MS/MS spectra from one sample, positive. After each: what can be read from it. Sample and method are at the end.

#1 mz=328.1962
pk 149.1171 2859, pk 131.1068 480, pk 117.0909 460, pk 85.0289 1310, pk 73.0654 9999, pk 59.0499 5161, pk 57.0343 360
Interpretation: C13H30NO8+; most likely C13H26O8 as [M+NH4]+. No structure assigned. Energy setting: 27.5.
Peak formulas, by exact mass: 59.0499: C3H7O+ | 73.0654: C4H9O+ | 85.0289: C4H5O2+ | 117.0909: C6H13O2+ | 131.1068: C7H15O2+ | 149.1171: C7H17O3+

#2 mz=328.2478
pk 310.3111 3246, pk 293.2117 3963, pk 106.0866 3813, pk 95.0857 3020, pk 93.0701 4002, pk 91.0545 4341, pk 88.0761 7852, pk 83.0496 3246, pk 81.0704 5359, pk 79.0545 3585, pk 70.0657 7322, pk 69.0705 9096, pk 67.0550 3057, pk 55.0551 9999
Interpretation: Ion formula C18H34NO4+; adduct and structure open. Energy setting: 27.5.
Peak formulas, by exact mass: 55.0551: C4H7+ | 67.0550: C5H7+ | 69.0705: C5H9+ | 79.0545: C6H7+ | 81.0704: C6H9+ | 83.0496: C5H7O+ | 91.0545: C7H7+ | 93.0701: C7H9+ | 95.0857: C7H11+ | 293.2117: C18H29O3+ (loss of H2O + NH3)

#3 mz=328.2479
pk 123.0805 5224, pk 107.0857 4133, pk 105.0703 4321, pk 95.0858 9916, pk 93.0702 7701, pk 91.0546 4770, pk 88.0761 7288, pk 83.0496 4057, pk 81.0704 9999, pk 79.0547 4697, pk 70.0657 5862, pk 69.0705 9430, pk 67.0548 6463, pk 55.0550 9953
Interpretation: Ion formula C18H34NO4+; adduct and structure open. Energy setting: 27.5.
Peak formulas, by exact mass: 55.0550: C4H7+ | 67.0548: C5H7+ | 69.0705: C5H9+ | 79.0547: C6H7+ | 81.0704: C6H9+ | 83.0496: C5H7O+ | 91.0546: C7H7+ | 93.0702: C7H9+ | 95.0858: C7H11+ | 105.0703: C8H9+ | 107.0857: C8H11+ | 123.0805: C8H11O+

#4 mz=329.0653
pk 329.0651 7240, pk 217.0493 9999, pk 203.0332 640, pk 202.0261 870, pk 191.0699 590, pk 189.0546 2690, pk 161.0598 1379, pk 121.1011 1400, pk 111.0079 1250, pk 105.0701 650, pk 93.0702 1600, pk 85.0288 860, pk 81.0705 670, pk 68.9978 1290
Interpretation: C17H13O7+; most likely C17H12O7 as [M+H]+. No structure assigned. Energy setting: 27.5.
Peak formulas, by exact mass: 68.9978: C3HO2+ | 85.0288: C4H5O2+ | 111.0079: C5H3O3+ | 161.0598: C10H9O2+ | 189.0546: C11H9O3+ | 203.0332: C11H7O4+ | 217.0493: C12H9O4+ | 329.0651: C17H13O7+ precursor
Chance of each structure for C17H12O7 [M+H]+: Aflatoxin Q1, COc1cc2c(c3oc(=O)c4c(c13)C(O)CC4=O)C1C=COC1O2 0.40 | aflatoxin G1, COc1cc2c(c3oc(=O)c4c(c13)CCOC4=O)C1C=COC1O2 0.06 | COc1cc2c(c3oc(=O)c4c(c13)CC(O)C4=O)C1C=COC1O2 0.04 | other 0.50

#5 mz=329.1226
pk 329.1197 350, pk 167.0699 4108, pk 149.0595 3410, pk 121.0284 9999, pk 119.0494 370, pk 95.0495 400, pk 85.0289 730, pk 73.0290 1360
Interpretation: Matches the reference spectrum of 1-(4-hydroxyphenyl)-3-[(2R,3R,4S,5S,6R)-3,4,5-trihydroxy-6-(hydroxymethyl)oxan-2-yl]oxypropan-1-one. Formula C15H20O8, ion [M+H]+, structure C(COC1OC(CO)C(O)C(O)C1O)C(=O)c1ccc(O)cc1. Regioisomers cannot be ruled out by MS2. (Fatty Acyls). Energy setting: 27.5.
Peak formulas, by exact mass: 73.0290: C3H5O2+ | 85.0289: C4H5O2+ | 95.0495: C6H7O+ | 119.0494: C8H7O+ | 121.0284: C7H5O2+ | 149.0595: C9H9O2+ | 167.0699: C9H11O3+ | 329.1197: C15H21O8+ precursor

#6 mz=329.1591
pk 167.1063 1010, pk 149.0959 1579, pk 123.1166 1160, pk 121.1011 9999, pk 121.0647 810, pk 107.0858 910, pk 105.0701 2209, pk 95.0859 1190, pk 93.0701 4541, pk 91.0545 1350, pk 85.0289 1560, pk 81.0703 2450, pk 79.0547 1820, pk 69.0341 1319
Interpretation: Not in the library, but it fragments like [(2S,3R,4S,5S,6R)-3,4,5-trihydroxy-6-(hydroxymethyl)oxan-2-yl] (2E,6E)-8-hydroxy-2,6-dimethylocta-2,6-dienoate (CC(=CCO)CCC=C(C)C(=O)OC1OC(CO)C(O)C(O)C1O) offset by -18.0106 = -H2O. 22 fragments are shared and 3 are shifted. Ion formula C16H25O7+. The scaffold is a hypothesis. Energy setting: 27.5.
Peak formulas, by exact mass: 69.0341: C4H5O+ | 79.0547: C6H7+ | 81.0703: C6H9+ | 85.0289: C4H5O2+ | 91.0545: C7H7+ | 93.0701: C7H9+ | 95.0859: C7H11+ | 105.0701: C8H9+ | 107.0858: C8H11+ | 121.1011: C9H13+ | 123.1166: C9H15+ | 149.0959: C10H13O+ | 167.1063: C10H15O2+

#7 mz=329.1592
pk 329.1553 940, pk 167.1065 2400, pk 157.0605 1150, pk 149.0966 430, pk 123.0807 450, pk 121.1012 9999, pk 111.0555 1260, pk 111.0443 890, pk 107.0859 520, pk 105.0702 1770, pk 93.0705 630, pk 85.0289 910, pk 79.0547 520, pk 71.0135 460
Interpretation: Ion formula C16H25O7+; adduct and structure open. Energy setting: 27.5.
Peak formulas, by exact mass: 71.0135: C3H3O2+ | 79.0547: C6H7+ | 85.0289: C4H5O2+ | 93.0705: C7H9+ | 105.0702: C8H9+ | 107.0859: C8H11+ | 111.0443: C6H7O2+ | 121.1012: C9H13+ | 123.0807: C8H11O+ | 149.0966: C10H13O+ | 167.1065: C10H15O2+

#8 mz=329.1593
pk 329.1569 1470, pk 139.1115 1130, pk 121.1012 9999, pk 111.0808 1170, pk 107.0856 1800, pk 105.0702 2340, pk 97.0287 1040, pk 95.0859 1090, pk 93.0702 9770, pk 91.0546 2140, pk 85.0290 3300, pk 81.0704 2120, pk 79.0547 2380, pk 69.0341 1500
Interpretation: Level 3: related to the [M+H]+ ion of [(2S,3R,4S,5S,6R)-3,4,5-trihydroxy-6-(hydroxymethyl)oxan-2-yl] (2E,6E)-8-hydroxy-2,6-dimethylocta-2,6-dienoate, CC(=CCO)CCC=C(C)C(=O)OC1OC(CO)C(O)C(O)C1O, with -H2O (-18.0106 Da). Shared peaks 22, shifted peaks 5. Ion formula C16H25O7+. Reads as water lost: an anhydro form, or an in-source dehydration ion of the same compound. Treat the relationship as a lead only. Energy setting: 27.5.
Peak formulas, by exact mass: 79.0547: C6H7+ | 81.0704: C6H9+ | 85.0290: C4H5O2+ | 91.0546: C7H7+ | 93.0702: C7H9+ | 95.0859: C7H11+ | 97.0287: C5H5O2+ | 105.0702: C8H9+ | 107.0856: C8H11+ | 111.0808: C7H11O+ | 121.1012: C9H13+ | 139.1115: C9H15O+ | 329.1569: C16H25O7+ precursor

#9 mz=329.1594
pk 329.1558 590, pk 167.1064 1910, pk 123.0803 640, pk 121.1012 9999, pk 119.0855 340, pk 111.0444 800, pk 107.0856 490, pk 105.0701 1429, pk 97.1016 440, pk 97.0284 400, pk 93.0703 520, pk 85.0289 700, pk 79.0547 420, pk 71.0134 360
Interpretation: Ion formula C16H25O7+; adduct and structure open. Energy setting: 27.5.
Peak formulas, by exact mass: 79.0547: C6H7+ | 85.0289: C4H5O2+ | 93.0703: C7H9+ | 97.0284: C5H5O2+ | 97.1016: C7H13+ | 105.0701: C8H9+ | 107.0856: C8H11+ | 111.0444: C6H7O2+ | 121.1012: C9H13+ | 123.0803: C8H11O+ | 167.1064: C10H15O2+

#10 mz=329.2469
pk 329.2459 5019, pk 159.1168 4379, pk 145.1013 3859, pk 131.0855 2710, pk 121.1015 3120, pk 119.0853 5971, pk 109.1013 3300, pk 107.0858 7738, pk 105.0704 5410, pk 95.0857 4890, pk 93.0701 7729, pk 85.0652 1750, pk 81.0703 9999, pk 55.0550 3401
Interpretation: Ion formula C22H33O2+; adduct and structure open. Energy setting: 27.5.
Peak formulas, by exact mass: 55.0550: C4H7+ | 81.0703: C6H9+ | 85.0652: C5H9O+ | 93.0701: C7H9+ | 95.0857: C7H11+ | 105.0704: C8H9+ | 107.0858: C8H11+ | 109.1013: C8H13+ | 119.0853: C9H11+ | 121.1015: C9H13+ | 131.0855: C10H11+ | 145.1013: C11H13+ | 159.1168: C12H15+ | 329.2459: C22H33O2+ precursor

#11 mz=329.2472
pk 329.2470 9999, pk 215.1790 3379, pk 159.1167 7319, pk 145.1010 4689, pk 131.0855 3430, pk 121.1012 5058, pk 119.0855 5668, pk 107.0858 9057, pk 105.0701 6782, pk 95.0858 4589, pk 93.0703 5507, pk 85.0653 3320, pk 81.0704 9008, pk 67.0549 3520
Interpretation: Ion formula C22H33O2+; adduct and structure open. Energy setting: 27.5.
Peak formulas, by exact mass: 67.0549: C5H7+ | 81.0704: C6H9+ | 85.0653: C5H9O+ | 93.0703: C7H9+ | 95.0858: C7H11+ | 105.0701: C8H9+ | 107.0858: C8H11+ | 119.0855: C9H11+ | 121.1012: C9H13+ | 131.0855: C10H11+ | 145.1010: C11H13+ | 159.1167: C12H15+ | 215.1790: C16H23+ | 329.2470: C22H33O2+ precursor

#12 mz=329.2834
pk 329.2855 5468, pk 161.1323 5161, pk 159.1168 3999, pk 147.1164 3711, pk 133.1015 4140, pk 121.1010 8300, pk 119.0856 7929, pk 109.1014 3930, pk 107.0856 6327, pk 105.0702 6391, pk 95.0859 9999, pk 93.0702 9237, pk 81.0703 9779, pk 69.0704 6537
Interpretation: Ion formula C23H37O+; adduct and structure open. Energy setting: 27.5.
Peak formulas, by exact mass: 69.0704: C5H9+ | 81.0703: C6H9+ | 93.0702: C7H9+ | 95.0859: C7H11+ | 105.0702: C8H9+ | 107.0856: C8H11+ | 109.1014: C8H13+ | 119.0856: C9H11+ | 121.1010: C9H13+ | 133.1015: C10H13+ | 147.1164: C11H15+ | 159.1168: C12H15+ | 161.1323: C12H17+ | 329.2855: C23H37O+ precursor

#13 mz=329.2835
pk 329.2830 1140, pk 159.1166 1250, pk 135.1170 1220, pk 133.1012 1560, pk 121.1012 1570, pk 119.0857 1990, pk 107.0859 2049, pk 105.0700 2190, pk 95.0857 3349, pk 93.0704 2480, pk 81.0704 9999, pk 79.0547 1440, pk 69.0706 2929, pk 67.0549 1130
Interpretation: Ion formula C23H37O+; adduct and structure open. Energy setting: 27.5.
Peak formulas, by exact mass: 67.0549: C5H7+ | 69.0706: C5H9+ | 79.0547: C6H7+ | 81.0704: C6H9+ | 93.0704: C7H9+ | 95.0857: C7H11+ | 105.0700: C8H9+ | 107.0859: C8H11+ | 119.0857: C9H11+ | 121.1012: C9H13+ | 133.1012: C10H13+ | 135.1170: C10H15+ | 159.1166: C12H15+ | 329.2830: C23H37O+ precursor
Chance of each structure for C23H36O [M+H]+: CCC(C)C1CCC2C3=CC=C4CC(O)CCC4(C)C3CCC21C 0.13 | other 0.87

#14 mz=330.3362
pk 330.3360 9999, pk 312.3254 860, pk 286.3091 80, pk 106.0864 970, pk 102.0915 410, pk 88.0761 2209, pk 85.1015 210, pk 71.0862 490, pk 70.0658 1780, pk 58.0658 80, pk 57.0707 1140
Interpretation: Ion formula C20H44NO2+; adduct and structure open. Energy setting: 27.5.
Peak formulas, by exact mass: 57.0707: C4H9+ | 71.0862: C5H11+ | 85.1015: C6H13+ | 312.3254: C20H42NO+ (loss of H2O) | 330.3360: C20H44NO2+ precursor

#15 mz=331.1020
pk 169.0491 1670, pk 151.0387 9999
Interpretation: Ion formula C14H19O9+; adduct and structure open. Energy setting: 27.5.
Peak formulas, by exact mass: 151.0387: C8H7O3+ | 169.0491: C8H9O4+

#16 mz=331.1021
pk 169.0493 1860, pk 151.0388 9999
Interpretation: Ion formula C14H19O9+; adduct and structure open. Energy setting: 27.5.
Peak formulas, by exact mass: 151.0388: C8H7O3+ | 169.0493: C8H9O4+

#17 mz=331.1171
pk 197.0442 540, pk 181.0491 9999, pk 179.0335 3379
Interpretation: C18H19O6+; most likely C18H18O6 as [M+H]+. No structure assigned. Energy setting: 27.5.
Peak formulas, by exact mass: 179.0335: C9H7O4+ | 181.0491: C9H9O4+ | 197.0442: C9H9O5+

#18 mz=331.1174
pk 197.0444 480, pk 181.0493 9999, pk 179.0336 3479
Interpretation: C18H19O6+; most likely C18H18O6 as [M+H]+. No structure assigned. Energy setting: 27.5.
Peak formulas, by exact mass: 179.0336: C9H7O4+ | 181.0493: C9H9O4+ | 197.0444: C9H9O5+

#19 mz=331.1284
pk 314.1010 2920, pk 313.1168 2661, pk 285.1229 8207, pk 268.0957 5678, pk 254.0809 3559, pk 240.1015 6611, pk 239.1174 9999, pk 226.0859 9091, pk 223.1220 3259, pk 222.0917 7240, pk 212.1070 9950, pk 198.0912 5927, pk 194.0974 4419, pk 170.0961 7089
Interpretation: C17H19N2O5+; most likely C17H18N2O5 as [M+H]+. No structure assigned. Energy setting: 27.5.
Peak formulas, by exact mass: 170.0961: C12H12N+ | 194.0974: C14H12N+ | 198.0912: C13H12NO+ | 212.1070: C14H14NO+ | 222.0917: C15H12NO+ | 226.0859: C14H12NO2+ | 239.1174: C15H15N2O+ (loss of C2H4O4) | 240.1015: C15H14NO2+ (loss of C2H5NO3) | 254.0809: C15H12NO3+ (loss of C2H7NO2) | 285.1229: C16H17N2O3+ (loss of CH2O2)

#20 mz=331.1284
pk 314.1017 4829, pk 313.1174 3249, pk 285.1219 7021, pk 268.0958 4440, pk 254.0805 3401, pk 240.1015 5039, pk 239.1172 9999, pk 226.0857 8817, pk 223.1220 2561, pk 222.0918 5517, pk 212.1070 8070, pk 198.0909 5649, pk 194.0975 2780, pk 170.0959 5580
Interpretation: C17H19N2O5+; most likely C17H18N2O5 as [M+H]+. No structure assigned. Energy setting: 27.5.
Peak formulas, by exact mass: 170.0959: C12H12N+ | 194.0975: C14H12N+ | 198.0909: C13H12NO+ | 212.1070: C14H14NO+ | 222.0918: C15H12NO+ | 226.0857: C14H12NO2+ | 239.1172: C15H15N2O+ (loss of C2H4O4) | 240.1015: C15H14NO2+ (loss of C2H5NO3) | 254.0805: C15H12NO3+ (loss of C2H7NO2) | 268.0958: C16H14NO3+ (loss of CH5NO2) | 313.1174: C17H17N2O4+ (loss of H2O) | 314.1017: C17H16NO5+ (loss of NH3)

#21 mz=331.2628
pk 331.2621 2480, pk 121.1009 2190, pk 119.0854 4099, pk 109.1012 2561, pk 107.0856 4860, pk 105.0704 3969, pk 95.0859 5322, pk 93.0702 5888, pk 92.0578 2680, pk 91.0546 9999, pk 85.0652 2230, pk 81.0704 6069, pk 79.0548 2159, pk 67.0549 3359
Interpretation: Ion formula C22H35O2+; adduct and structure open. Energy setting: 27.5.
Peak formulas, by exact mass: 67.0549: C5H7+ | 79.0548: C6H7+ | 81.0704: C6H9+ | 85.0652: C5H9O+ | 91.0546: C7H7+ | 93.0702: C7H9+ | 95.0859: C7H11+ | 105.0704: C8H9+ | 107.0856: C8H11+ | 109.1012: C8H13+ | 119.0854: C9H11+ | 121.1009: C9H13+ | 331.2621: C22H35O2+ precursor

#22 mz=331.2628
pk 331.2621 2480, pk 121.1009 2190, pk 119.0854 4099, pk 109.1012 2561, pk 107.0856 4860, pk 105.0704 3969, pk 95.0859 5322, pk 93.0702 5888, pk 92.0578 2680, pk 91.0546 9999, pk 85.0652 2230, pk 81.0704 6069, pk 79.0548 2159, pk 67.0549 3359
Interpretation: Ion formula C22H35O2+; adduct and structure open. Energy setting: 27.5.
Peak formulas, by exact mass: 67.0549: C5H7+ | 79.0548: C6H7+ | 81.0704: C6H9+ | 85.0652: C5H9O+ | 91.0546: C7H7+ | 93.0702: C7H9+ | 95.0859: C7H11+ | 105.0704: C8H9+ | 107.0856: C8H11+ | 109.1012: C8H13+ | 119.0854: C9H11+ | 121.1009: C9H13+ | 331.2621: C22H35O2+ precursor

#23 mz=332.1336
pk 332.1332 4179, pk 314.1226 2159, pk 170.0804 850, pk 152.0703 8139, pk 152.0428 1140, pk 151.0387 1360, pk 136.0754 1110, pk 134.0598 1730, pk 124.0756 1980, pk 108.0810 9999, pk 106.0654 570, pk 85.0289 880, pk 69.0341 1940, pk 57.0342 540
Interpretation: Ion formula C14H22NO8+; adduct and structure open. Class: Pyridines and derivatives. Energy setting: 27.5.
Peak formulas, by exact mass: 57.0342: C3H5O+ | 69.0341: C4H5O+ | 85.0289: C4H5O2+ | 106.0654: C7H8N+ | 108.0810: C7H10N+ | 124.0756: C7H10NO+ | 134.0598: C8H8NO+ | 136.0754: C8H10NO+ | 151.0387: C8H7O3+ | 152.0703: C8H10NO2+ | 170.0804: C8H12NO3+ | 314.1226: C14H20NO7+ (loss of H2O) | 332.1332: C14H22NO8+ precursor

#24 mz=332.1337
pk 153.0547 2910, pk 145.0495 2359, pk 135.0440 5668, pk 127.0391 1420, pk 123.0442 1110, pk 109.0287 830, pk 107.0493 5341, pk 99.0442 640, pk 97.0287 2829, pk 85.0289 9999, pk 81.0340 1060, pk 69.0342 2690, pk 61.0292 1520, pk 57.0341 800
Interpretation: Level 3: related to the [M+NH4]+ ion of 2-[4-(2-hydroxyethyl)phenoxy]-6-(hydroxymethyl)oxane-3,4,5-triol, OCCc1ccc(OC2OC(CO)C(O)C(O)C2O)cc1, with +O -H2 (+13.9793 Da). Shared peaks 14, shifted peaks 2. Ion C14H22NO8+, neutral C14H18O8. The link is tentative. Energy setting: 27.5.
Peak formulas, by exact mass: 57.0341: C3H5O+ | 61.0292: C2H5O2+ | 69.0342: C4H5O+ | 81.0340: C5H5O+ | 85.0289: C4H5O2+ | 97.0287: C5H5O2+ | 99.0442: C5H7O2+ | 107.0493: C7H7O+ | 109.0287: C6H5O2+ | 127.0391: C6H7O3+ | 135.0440: C8H7O2+

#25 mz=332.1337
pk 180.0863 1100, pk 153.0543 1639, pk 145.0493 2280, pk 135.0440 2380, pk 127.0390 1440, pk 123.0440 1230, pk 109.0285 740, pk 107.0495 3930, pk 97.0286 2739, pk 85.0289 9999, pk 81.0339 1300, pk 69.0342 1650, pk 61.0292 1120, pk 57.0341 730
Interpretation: Level 3: related to the [M+NH4]+ ion of 2-[4-(2-hydroxyethyl)phenoxy]-6-(hydroxymethyl)oxane-3,4,5-triol, OCCc1ccc(OC2OC(CO)C(O)C(O)C2O)cc1, with +O -H2 (+13.9793 Da). (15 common, 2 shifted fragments) Formula C14H18O8, [M+NH4]+. Likely change: CH2 oxidized to a carbonyl. The formula is firmer than the structure. Energy setting: 27.5.
Peak formulas, by exact mass: 57.0341: C3H5O+ | 61.0292: C2H5O2+ | 69.0342: C4H5O+ | 81.0339: C5H5O+ | 85.0289: C4H5O2+ | 97.0286: C5H5O2+ | 107.0495: C7H7O+ | 109.0285: C6H5O2+ | 127.0390: C6H7O3+ | 135.0440: C8H7O2+

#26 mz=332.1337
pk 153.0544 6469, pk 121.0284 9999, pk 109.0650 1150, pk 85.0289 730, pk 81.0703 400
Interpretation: C14H22NO8+; most likely C14H18O8 as [M+NH4]+. No structure assigned. Class: Organooxygen compounds. Energy setting: 27.5.
Peak formulas, by exact mass: 81.0703: C6H9+ | 85.0289: C4H5O2+ | 109.0650: C7H9O+ | 121.0284: C7H5O2+ | 153.0544: C8H9O3+
Chance of each structure for C14H18O8 [M+NH4]+: COC(=O)c1ccccc1OC1OC(CO)C(O)C(O)C1O 0.21 | COC(=O)c1ccc(OC2OC(CO)C(O)C(O)C2O)cc1 0.09 | other 0.70

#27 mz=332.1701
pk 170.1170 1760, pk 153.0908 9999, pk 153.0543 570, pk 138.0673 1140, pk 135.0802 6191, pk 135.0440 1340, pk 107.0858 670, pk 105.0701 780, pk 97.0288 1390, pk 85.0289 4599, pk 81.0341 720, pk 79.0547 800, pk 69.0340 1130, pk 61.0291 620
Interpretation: Ion formula C15H26NO7+; adduct and structure open. Energy setting: 27.5.
Peak formulas, by exact mass: 61.0291: C2H5O2+ | 69.0340: C4H5O+ | 79.0547: C6H7+ | 81.0341: C5H5O+ | 85.0289: C4H5O2+ | 97.0288: C5H5O2+ | 105.0701: C8H9+ | 107.0858: C8H11+ | 135.0440: C8H7O2+ | 135.0802: C9H11O+ | 138.0673: C8H10O2+• | 153.0543: C8H9O3+ | 153.0908: C9H13O2+ | 170.1170: C9H16NO2+

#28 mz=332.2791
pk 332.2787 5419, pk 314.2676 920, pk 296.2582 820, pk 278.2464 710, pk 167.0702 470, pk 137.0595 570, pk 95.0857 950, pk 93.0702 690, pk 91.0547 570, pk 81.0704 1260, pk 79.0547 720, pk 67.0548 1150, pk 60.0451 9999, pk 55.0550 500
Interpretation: C18H38NO4+; most likely C18H37NO4 as [M+H]+. No structure assigned. Energy setting: 27.5.
Peak formulas, by exact mass: 55.0550: C4H7+ | 60.0451: C2H6NO+ | 67.0548: C5H7+ | 79.0547: C6H7+ | 81.0704: C6H9+ | 91.0547: C7H7+ | 93.0702: C7H9+ | 95.0857: C7H11+ | 137.0595: C8H9O2+ | 296.2582: C18H34NO2+ (loss of 2 H2O) | 332.2787: C18H38NO4+ precursor
Chance of each structure for C18H37NO4 [M+H]+: OCC(O)CCCCCCCCCCC1CCC(O)C(CO)N1 0.14 | other 0.86

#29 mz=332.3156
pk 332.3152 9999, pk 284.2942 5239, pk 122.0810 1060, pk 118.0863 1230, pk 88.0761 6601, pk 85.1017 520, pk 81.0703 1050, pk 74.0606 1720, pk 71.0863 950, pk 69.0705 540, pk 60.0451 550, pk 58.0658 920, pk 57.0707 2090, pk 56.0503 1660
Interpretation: Ion formula C19H42NO3+; adduct and structure open. Class: Organonitrogen compounds. Energy setting: 27.5.
Peak formulas, by exact mass: 56.0503: C3H6N+ | 57.0707: C4H9+ | 58.0658: C3H8N+ | 60.0451: C2H6NO+ | 69.0705: C5H9+ | 71.0863: C5H11+ | 74.0606: C3H8NO+ | 81.0703: C6H9+ | 85.1017: C6H13+ | 88.0761: C4H10NO+ | 118.0863: C5H12NO2+ | 122.0810: C4H12NO3+ | 284.2942: C18H38NO+ (loss of CH4O2) | 332.3152: C19H42NO3+ precursor
Chance of each structure for C19H42NO3 [M]+: CCCCCCCCCCCCCCC[N+](O)(CCO)CCO (in silico) 0.14 | other 0.86

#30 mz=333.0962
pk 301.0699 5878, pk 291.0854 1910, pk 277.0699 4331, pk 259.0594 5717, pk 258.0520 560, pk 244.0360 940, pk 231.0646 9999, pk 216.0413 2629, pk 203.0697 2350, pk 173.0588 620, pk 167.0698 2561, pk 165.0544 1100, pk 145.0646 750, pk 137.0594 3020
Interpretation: C17H17O7+; most likely C17H16O7 as [M+H]+. No structure assigned. Energy setting: 27.5.
Peak formulas, by exact mass: 137.0594: C8H9O2+ | 145.0646: C10H9O+ | 165.0544: C9H9O3+ | 167.0698: C9H11O3+ | 203.0697: C12H11O3+ | 216.0413: C12H8O4+• | 231.0646: C13H11O4+ | 259.0594: C14H11O5+ (loss of C3H6O2) | 277.0699: C14H13O6+ (loss of C3H4O) | 291.0854: C15H15O6+ (loss of C2H2O) | 301.0699: C16H13O6+ (loss of CH4O)

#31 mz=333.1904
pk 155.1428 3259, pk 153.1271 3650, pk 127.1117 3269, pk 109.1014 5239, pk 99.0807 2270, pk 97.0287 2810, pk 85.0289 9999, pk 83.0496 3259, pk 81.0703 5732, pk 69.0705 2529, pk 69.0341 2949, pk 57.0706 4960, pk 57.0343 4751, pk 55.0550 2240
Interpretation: Ion formula C16H29O7+; adduct and structure open. Energy setting: 27.5.
Peak formulas, by exact mass: 55.0550: C4H7+ | 57.0343: C3H5O+ | 57.0706: C4H9+ | 69.0341: C4H5O+ | 69.0705: C5H9+ | 81.0703: C6H9+ | 83.0496: C5H7O+ | 85.0289: C4H5O2+ | 97.0287: C5H5O2+ | 99.0807: C6H11O+ | 109.1014: C8H13+ | 127.1117: C8H15O+ | 153.1271: C10H17O+ | 155.1428: C10H19O+

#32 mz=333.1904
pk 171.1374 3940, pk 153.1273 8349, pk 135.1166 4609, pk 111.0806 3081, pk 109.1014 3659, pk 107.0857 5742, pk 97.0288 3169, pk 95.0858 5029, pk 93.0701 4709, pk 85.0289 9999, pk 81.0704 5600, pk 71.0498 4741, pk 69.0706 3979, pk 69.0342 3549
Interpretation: C16H29O7+; most likely C16H28O7 as [M+H]+. No structure assigned. Class: Prenol lipids. Energy setting: 27.5.
Peak formulas, by exact mass: 69.0342: C4H5O+ | 69.0706: C5H9+ | 71.0498: C4H7O+ | 81.0704: C6H9+ | 85.0289: C4H5O2+ | 93.0701: C7H9+ | 95.0858: C7H11+ | 97.0288: C5H5O2+ | 107.0857: C8H11+ | 109.1014: C8H13+ | 111.0806: C7H11O+ | 135.1166: C10H15+ | 153.1273: C10H17O+ | 171.1374: C10H19O2+

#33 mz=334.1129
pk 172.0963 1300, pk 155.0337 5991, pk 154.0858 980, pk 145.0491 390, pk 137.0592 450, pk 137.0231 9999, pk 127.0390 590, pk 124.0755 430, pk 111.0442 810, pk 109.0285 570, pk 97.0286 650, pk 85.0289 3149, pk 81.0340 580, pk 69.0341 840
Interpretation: Ion formula C13H20NO9+; adduct and structure open. Energy setting: 27.5.
Peak formulas, by exact mass: 69.0341: C4H5O+ | 81.0340: C5H5O+ | 85.0289: C4H5O2+ | 97.0286: C5H5O2+ | 109.0285: C6H5O2+ | 111.0442: C6H7O2+ | 127.0390: C6H7O3+ | 137.0231: C7H5O3+ | 137.0592: C8H9O2+ | 154.0858: C8H12NO2+ | 155.0337: C7H7O4+ | 172.0963: C8H14NO3+

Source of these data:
Source given for the study: Cercis glabra
MS platform: Q Exactive
Project: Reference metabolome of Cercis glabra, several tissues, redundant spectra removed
